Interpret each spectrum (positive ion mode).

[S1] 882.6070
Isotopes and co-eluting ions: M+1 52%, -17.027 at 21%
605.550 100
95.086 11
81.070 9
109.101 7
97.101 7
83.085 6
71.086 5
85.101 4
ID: phosphatidylinositol; PI 36:1; C45H85O13P; [M+NH4]+. Retention 5.3 min. CE 30.
Annotated peaks: 71.086 = C5H11+; 81.070 = C6H9+; 83.085 = C6H11+; 85.101 = C6H13+; 95.086 = C7H11+; 97.101 = C7H13+; 109.101 = C8H13+; 605.550 = C39H73O4+

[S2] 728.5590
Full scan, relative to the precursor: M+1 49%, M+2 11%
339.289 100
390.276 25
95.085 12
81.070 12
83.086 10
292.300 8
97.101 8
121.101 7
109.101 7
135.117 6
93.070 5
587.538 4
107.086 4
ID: Composition C41H79NO7P+; not identified further. Class: Glycerophospholipids. Retention 5.9 min. CE 30.
Annotated peaks: 81.070 = C6H9+; 83.086 = C6H11+; 93.070 = C7H9+; 95.085 = C7H11+; 97.101 = C7H13+; 107.086 = C8H11+; 109.101 = C8H13+; 121.101 = C9H13+; 135.117 = C10H15+; 292.300 = C20H38N+; 339.289 = C21H39O3+; 390.276 = C20H41NO4P+; 587.538 = C39H71O3+ (loss of C2H8NO4P)

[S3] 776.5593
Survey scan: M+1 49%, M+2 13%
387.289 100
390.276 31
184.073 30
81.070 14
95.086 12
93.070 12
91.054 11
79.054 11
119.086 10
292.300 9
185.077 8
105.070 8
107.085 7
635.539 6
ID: Composition C45H79NO7P+; not identified further. Class: Glycerophospholipids. Retention 5.6 min. CE 30.
Annotated peaks: 79.054 = C6H7+; 81.070 = C6H9+; 91.054 = C7H7+; 93.070 = C7H9+; 95.086 = C7H11+; 105.070 = C8H9+; 107.085 = C8H11+; 119.086 = C9H11+; 184.073 = C5H15NO4P+; 292.300 = C20H38N+; 387.289 = C25H39O3+; 390.276 = C20H41NO4P+; 635.539 = C43H71O3+ (loss of C2H8NO4P)

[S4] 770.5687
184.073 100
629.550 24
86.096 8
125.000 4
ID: Composition C43H81NO8P+; not identified further. Retention 5.8 min. CE 30.
Annotated peaks: 86.096 = C5H12N+; 125.000 = C2H6O4P+; 184.073 = C5H15NO4P+; 629.550 = C41H73O4+ (loss of C2H8NO4P)

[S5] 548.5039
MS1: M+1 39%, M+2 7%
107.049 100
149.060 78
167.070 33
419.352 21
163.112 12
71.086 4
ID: Composition C35H66NO3+; not identified further. Retention 6.7 min. CE 30.
Annotated peaks: 71.086 = C5H11+; 107.049 = C7H7O+; 149.060 = C9H9O2+; 163.112 = C11H15O+; 167.070 = C9H11O3+; 419.352 = C27H47O3+ (loss of C8H19N)

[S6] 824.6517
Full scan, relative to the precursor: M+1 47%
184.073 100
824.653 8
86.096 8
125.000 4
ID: Lipid PC O-40:4 (C48H90NO7P, [M+H]+); chains and positions are not fixed. Retention 6.1 min. CE 30.
Annotated peaks: 86.096 = C5H12N+; 125.000 = C2H6O4P+; 184.073 = C5H15NO4P+; 824.653 = C48H91NO7P+ precursor

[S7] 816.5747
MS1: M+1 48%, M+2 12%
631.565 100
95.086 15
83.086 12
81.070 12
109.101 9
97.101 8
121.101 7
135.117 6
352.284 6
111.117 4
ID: phosphatidylserine; PS 38:2; C44H82NO10P; [M+H]+. Retention 5.5 min. CE 30.
Annotated peaks: 81.070 = C6H9+; 83.086 = C6H11+; 95.086 = C7H11+; 97.101 = C7H13+; 109.101 = C8H13+; 111.117 = C8H15+; 121.101 = C9H13+; 135.117 = C10H15+; 352.284 = C21H38NO3+; 631.565 = C41H75O4+ (loss of C3H8NO6P)

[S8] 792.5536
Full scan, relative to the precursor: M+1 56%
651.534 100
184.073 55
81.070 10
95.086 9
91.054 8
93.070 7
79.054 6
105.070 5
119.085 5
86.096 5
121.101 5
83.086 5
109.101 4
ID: Composition C45H79NO8P+; not identified further. Retention 5.3 min. CE 30.
Annotated peaks: 79.054 = C6H7+; 81.070 = C6H9+; 83.086 = C6H11+; 86.096 = C5H12N+; 91.054 = C7H7+; 93.070 = C7H9+; 95.086 = C7H11+; 105.070 = C8H9+; 109.101 = C8H13+; 119.085 = C9H11+; 121.101 = C9H13+; 184.073 = C5H15NO4P+; 651.534 = C43H71O4+ (loss of C2H8NO4P)

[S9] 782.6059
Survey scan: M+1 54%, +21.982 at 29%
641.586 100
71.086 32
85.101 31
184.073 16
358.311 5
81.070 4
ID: Composition C45H85NO7P+; not identified further. Retention 6.5 min. CE 30.
Annotated peaks: 71.086 = C5H11+; 81.070 = C6H9+; 85.101 = C6H13+; 184.073 = C5H15NO4P+; 358.311 = C24H40NO+; 641.586 = C43H77O3+ (loss of C2H8NO4P)

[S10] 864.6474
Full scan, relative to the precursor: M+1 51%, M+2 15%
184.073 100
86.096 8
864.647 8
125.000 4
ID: C50H91NO8P+; most likely C50H90NO8P as [M+H]+. No structure assigned. Retention 5.9 min. CE 30.
Annotated peaks: 86.096 = C5H12N+; 125.000 = C2H6O4P+; 184.073 = C5H15NO4P+; 864.647 = C50H91NO8P+ precursor

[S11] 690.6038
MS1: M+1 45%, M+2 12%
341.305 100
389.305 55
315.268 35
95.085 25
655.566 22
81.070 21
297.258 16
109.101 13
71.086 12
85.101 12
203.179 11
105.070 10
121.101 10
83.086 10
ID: diacylglycerol; DG 18:0_22:4; C43H76O5; [M+NH4]+. Chain lengths come from the fragments; sn-positions and double-bond positions are open. Retention 7.2 min. CE 30.
Annotated peaks: 71.086 = C5H11+; 81.070 = C6H9+; 83.086 = C6H11+; 85.101 = C6H13+; 95.085 = C7H11+; 105.070 = C8H9+; 109.101 = C8H13+; 121.101 = C9H13+; 203.179 = C15H23+; 297.258 = C22H33+; 315.268 = C22H35O+; 341.305 = C21H41O3+; 389.305 = C25H41O3+; 655.566 = C43H75O4+ (loss of H2O + NH3)

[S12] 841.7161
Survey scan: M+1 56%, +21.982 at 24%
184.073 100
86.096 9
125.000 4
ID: Lipid SM 44:2;O2 (C49H97N2O6P, [M+H]+); chains and positions are not fixed. Retention 7.2 min. CE 30.
Annotated peaks: 86.096 = C5H12N+; 125.000 = C2H6O4P+; 184.073 = C5H15NO4P+

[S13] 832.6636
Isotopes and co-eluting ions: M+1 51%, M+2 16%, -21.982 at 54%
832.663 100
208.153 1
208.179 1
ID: Lipid HexCer 42:2;O2 (C48H91NO8, [M+Na]+); chains and positions are not fixed. Another ion of the same compound would help confirm this. Retention 6.8 min. CE 30.
Annotated peaks: 208.153 = C9H22NO4+; 832.663 = C48H91NNaO8+ precursor

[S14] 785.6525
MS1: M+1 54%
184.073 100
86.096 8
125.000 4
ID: Lipid SM 40:2;O2 (C45H89N2O6P, [M+H]+); chains and positions are not fixed. Retention 5.9 min. CE 30.
Annotated peaks: 86.096 = C5H12N+; 125.000 = C2H6O4P+; 184.073 = C5H15NO4P+

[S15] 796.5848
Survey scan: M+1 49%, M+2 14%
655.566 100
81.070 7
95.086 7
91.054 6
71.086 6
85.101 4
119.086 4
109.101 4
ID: Level 3: PE 40:4 | C45H82NO8P | [M+H]+. Retention 6.1 min. CE 30.
Annotated peaks: 71.086 = C5H11+; 81.070 = C6H9+; 85.101 = C6H13+; 91.054 = C7H7+; 95.086 = C7H11+; 109.101 = C8H13+; 119.086 = C9H11+; 655.566 = C43H75O4+ (loss of C2H8NO4P)

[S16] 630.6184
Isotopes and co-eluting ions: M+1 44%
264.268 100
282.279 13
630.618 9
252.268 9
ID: Composition C42H80NO2+; not identified further. Retention 7.5 min. CE 30.
Annotated peaks: 252.268 = C17H34N+; 264.268 = C18H34N+; 282.279 = C18H36NO+; 630.618 = C42H80NO2+ precursor

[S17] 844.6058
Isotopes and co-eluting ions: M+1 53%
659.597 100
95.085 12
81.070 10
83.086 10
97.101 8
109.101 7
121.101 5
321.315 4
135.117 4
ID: Fragments are those of a phosphatidylserine. Mass fits PS 40:2, C46H86NO10P, as [M+H]+. Retention 6.0 min. CE 30.
Annotated peaks: 81.070 = C6H9+; 83.086 = C6H11+; 95.085 = C7H11+; 97.101 = C7H13+; 109.101 = C8H13+; 121.101 = C9H13+; 135.117 = C10H15+; 321.315 = C22H41O+; 659.597 = C43H79O4+ (loss of C3H8NO6P)

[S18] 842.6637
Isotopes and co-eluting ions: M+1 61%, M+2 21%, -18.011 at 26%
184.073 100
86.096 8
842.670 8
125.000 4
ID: C48H93NO8P+; most likely C48H92NO8P as [M+H]+. No structure assigned. Retention 6.7 min. CE 30.
Annotated peaks: 86.096 = C5H12N+; 125.000 = C2H6O4P+; 184.073 = C5H15NO4P+; 842.670 = C48H93NO8P+ precursor

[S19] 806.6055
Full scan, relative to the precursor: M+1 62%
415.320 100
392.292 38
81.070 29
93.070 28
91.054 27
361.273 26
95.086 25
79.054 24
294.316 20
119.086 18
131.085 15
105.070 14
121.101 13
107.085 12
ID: C47H85NO7P+; most likely C47H84NO7P as [M+H]+. No structure assigned. Retention 6.6 min. CE 30.
Annotated peaks: 79.054 = C6H7+; 81.070 = C6H9+; 91.054 = C7H7+; 93.070 = C7H9+; 95.086 = C7H11+; 105.070 = C8H9+; 107.085 = C8H11+; 119.086 = C9H11+; 121.101 = C9H13+; 131.085 = C10H11+; 294.316 = C20H40N+; 361.273 = C23H37O3+; 392.292 = C20H43NO4P+; 415.320 = C27H43O3+

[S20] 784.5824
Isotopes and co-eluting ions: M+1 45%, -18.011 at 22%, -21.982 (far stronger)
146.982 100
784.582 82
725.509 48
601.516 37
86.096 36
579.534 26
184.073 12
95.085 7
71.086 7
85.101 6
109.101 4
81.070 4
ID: Tentative: PC 34:0 (C42H84NO8P, [M+Na]+). Retention 6.0 min. CE 30.
Annotated peaks: 71.086 = C5H11+; 81.070 = C6H9+; 85.101 = C6H13+; 86.096 = C5H12N+; 95.085 = C7H11+; 109.101 = C8H13+; 146.982 = C2H5NaO4P+; 579.534 = C37H71O4+; 601.516 = C37H70NaO4+ (loss of C5H14NO4P); 784.582 = C42H84NNaO8P+ precursor

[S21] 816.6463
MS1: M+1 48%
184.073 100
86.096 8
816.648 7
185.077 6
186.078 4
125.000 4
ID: Level 3: PC 38:1 | C46H90NO8P | [M+H]+. Retention 6.6 min. CE 30.
Annotated peaks: 86.096 = C5H12N+; 125.000 = C2H6O4P+; 184.073 = C5H15NO4P+; 816.648 = C46H91NO8P+ precursor

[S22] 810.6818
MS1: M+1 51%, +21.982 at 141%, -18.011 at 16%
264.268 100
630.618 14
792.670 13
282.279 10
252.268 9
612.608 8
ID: [M+H]+ of HexCer 18:1;O2/24:1, C48H91NO8 (rule-based lipid annotation). Retention 6.8 min. CE 30.
Annotated peaks: 252.268 = C17H34N+; 264.268 = C18H34N+; 282.279 = C18H36NO+; 612.608 = C42H78NO+ (loss of C6H14O7); 630.618 = C42H80NO2+ (loss of C6H12O6); 792.670 = C48H90NO7+ (loss of H2O)

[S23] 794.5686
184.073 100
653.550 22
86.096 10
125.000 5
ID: Composition C45H81NO8P+; not identified further. Class: Glycerophospholipids. Retention 5.5 min. CE 30.
Annotated peaks: 86.096 = C5H12N+; 125.000 = C2H6O4P+; 184.073 = C5H15NO4P+; 653.550 = C43H73O4+ (loss of C2H8NO4P)

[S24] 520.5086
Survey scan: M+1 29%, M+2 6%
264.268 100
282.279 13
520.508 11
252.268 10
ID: Head-group and chain ions give ceramide: Cer 18:1;O2/16:0, C34H67NO3, [M+H-H2O]+. Retention 5.5 min. CE 30.
Annotated peaks: 252.268 = C17H34N+; 264.268 = C18H34N+; 282.279 = C18H36NO+; 520.508 = C34H66NO2+ precursor

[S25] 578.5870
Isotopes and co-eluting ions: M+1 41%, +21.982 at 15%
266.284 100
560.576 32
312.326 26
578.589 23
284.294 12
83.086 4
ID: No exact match. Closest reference: Cer 38:0;O2 ([M+H]+ 596.5976), shifted by -18.0106 (-H2O). Ion formula C38H76NO2+. Most simply water lost: an anhydro form, or an in-source dehydration ion of the same compound, position undetermined. The formula is firmer than the structure. Retention 6.9 min. CE 30.
Annotated peaks: 266.284 = C18H36N+; 284.294 = C18H38NO+; 312.326 = C20H42NO+; 560.576 = C38H74NO+ (loss of H2O); 578.589 = C38H76NO2+ precursor

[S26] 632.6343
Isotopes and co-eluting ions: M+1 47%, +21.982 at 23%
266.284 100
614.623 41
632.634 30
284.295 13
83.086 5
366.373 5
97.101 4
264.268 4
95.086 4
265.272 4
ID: Level 3: related to Cer 42:1;O2, with -H2O (-18.0106 Da). Ion formula C42H82NO2+. The formula is firmer than the structure. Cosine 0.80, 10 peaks. Retention 7.5 min. CE 30.
Annotated peaks: 95.086 = C7H11+; 97.101 = C7H13+; 266.284 = C18H36N+; 284.295 = C18H38NO+; 366.373 = C24H48NO+; 614.623 = C42H80NO+ (loss of H2O); 632.634 = C42H82NO2+ precursor

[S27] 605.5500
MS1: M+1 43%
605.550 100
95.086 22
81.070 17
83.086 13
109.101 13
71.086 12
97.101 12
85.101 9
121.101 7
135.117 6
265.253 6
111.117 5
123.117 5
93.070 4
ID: Composition C39H73O4+; not identified further. Retention 5.3 min. CE 30.
Annotated peaks: 71.086 = C5H11+; 81.070 = C6H9+; 83.086 = C6H11+; 85.101 = C6H13+; 93.070 = C7H9+; 95.086 = C7H11+; 97.101 = C7H13+; 109.101 = C8H13+; 111.117 = C8H15+; 121.101 = C9H13+; 123.117 = C9H15+; 135.117 = C10H15+; 265.253 = C18H33O+; 605.550 = C39H73O4+ precursor

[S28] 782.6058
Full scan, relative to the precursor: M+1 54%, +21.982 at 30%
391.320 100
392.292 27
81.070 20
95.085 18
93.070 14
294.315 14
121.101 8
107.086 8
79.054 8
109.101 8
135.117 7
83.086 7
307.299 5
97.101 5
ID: Composition C45H85NO7P+; not identified further. Class: Glycerophospholipids. Retention 6.9 min. CE 30.
Annotated peaks: 79.054 = C6H7+; 81.070 = C6H9+; 83.086 = C6H11+; 93.070 = C7H9+; 95.085 = C7H11+; 97.101 = C7H13+; 107.086 = C8H11+; 109.101 = C8H13+; 121.101 = C9H13+; 135.117 = C10H15+; 294.315 = C20H40N+; 307.299 = C21H39O+; 391.320 = C25H43O3+; 392.292 = C20H43NO4P+

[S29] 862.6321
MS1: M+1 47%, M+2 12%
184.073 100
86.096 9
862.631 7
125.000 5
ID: C50H89NO8P+; most likely C50H88NO8P as [M+H]+. No structure assigned. Retention 5.5 min. CE 30.
Annotated peaks: 86.096 = C5H12N+; 125.000 = C2H6O4P+; 184.073 = C5H15NO4P+; 862.631 = C50H89NO8P+ precursor

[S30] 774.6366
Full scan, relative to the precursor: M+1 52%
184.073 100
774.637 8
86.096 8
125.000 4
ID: Level 3: PC O-36:1 | C44H88NO7P | [M+H]+. Retention 6.4 min. CE 30.
Annotated peaks: 86.096 = C5H12N+; 125.000 = C2H6O4P+; 184.073 = C5H15NO4P+; 774.637 = C44H89NO7P+ precursor

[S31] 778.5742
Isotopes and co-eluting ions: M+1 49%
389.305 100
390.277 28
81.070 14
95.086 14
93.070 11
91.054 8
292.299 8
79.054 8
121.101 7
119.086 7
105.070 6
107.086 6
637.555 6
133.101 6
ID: C45H81NO7P+; most likely C45H80NO7P as [M+H]+. No structure assigned. Retention 5.8 min. CE 30.
Annotated peaks: 79.054 = C6H7+; 81.070 = C6H9+; 91.054 = C7H7+; 93.070 = C7H9+; 95.086 = C7H11+; 105.070 = C8H9+; 107.086 = C8H11+; 119.086 = C9H11+; 121.101 = C9H13+; 133.101 = C10H13+; 292.299 = C20H38N+; 389.305 = C25H41O3+; 390.277 = C20H41NO4P+; 637.555 = C43H73O3+ (loss of C2H8NO4P)

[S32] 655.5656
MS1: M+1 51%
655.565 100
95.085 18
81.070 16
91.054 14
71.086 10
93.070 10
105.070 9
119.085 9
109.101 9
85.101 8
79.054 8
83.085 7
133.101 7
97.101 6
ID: Composition C43H75O4+; not identified further. Retention 5.2 min. CE 30.
Annotated peaks: 71.086 = C5H11+; 79.054 = C6H7+; 81.070 = C6H9+; 83.085 = C6H11+; 85.101 = C6H13+; 91.054 = C7H7+; 93.070 = C7H9+; 95.085 = C7H11+; 97.101 = C7H13+; 105.070 = C8H9+; 109.101 = C8H13+; 119.085 = C9H11+; 133.101 = C10H13+; 655.565 = C43H75O4+ precursor

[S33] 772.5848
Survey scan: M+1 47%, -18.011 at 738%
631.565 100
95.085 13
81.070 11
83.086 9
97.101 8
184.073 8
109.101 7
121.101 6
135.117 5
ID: Composition C43H83NO8P+; not identified further. Retention 6.2 min. CE 30.
Annotated peaks: 81.070 = C6H9+; 83.086 = C6H11+; 95.085 = C7H11+; 97.101 = C7H13+; 109.101 = C8H13+; 121.101 = C9H13+; 135.117 = C10H15+; 184.073 = C5H15NO4P+; 631.565 = C41H75O4+ (loss of C2H8NO4P)

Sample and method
Species: Homo sapiens
Instrument: Thermo Q Exactive HF hybrid Orbitrap
Study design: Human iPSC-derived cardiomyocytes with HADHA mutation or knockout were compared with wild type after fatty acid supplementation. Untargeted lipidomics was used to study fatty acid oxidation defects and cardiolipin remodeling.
Run details: genotype: HADHA mutant; method: reversed phase C18, positive mode; mass range: lowmz; time: 12 days; material: iPSC-derived cardiomyocytes; treatment: fatty acid supplementation
Data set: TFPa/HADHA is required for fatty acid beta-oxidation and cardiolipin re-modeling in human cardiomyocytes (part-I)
